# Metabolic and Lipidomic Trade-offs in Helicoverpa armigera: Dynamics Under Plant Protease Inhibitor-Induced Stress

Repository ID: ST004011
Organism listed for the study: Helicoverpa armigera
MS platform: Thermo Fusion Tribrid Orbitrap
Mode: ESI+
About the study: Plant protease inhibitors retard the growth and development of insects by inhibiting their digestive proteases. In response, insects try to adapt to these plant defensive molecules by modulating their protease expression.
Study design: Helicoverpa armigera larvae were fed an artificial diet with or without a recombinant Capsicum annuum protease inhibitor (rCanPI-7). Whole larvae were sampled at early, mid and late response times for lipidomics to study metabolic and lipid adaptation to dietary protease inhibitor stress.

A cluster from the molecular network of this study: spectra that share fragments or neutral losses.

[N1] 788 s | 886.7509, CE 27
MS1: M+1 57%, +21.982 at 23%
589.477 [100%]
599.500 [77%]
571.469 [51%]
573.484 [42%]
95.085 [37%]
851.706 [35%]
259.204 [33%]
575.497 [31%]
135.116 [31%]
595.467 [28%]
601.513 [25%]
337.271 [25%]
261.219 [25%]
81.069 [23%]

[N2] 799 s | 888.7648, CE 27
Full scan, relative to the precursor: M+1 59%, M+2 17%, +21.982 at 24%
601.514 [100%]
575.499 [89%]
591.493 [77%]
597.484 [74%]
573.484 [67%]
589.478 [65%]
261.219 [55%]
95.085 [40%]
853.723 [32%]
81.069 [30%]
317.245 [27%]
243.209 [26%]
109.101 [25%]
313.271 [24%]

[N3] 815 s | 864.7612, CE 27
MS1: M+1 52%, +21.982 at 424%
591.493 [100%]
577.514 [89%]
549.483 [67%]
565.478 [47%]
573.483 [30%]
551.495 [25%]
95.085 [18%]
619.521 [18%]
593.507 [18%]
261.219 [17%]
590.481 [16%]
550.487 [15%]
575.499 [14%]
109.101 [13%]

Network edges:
N2 vs N3: delta m/z 24.004, +C2
N2 vs N1: delta m/z 2.014, +H2

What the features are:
N3: Tentative composition C53H102NO7+.
N2: Likely formula C55H98O7 ([M+NH4]+, ion C55H102NO7+).
N1: The ion is C55H100NO7+.
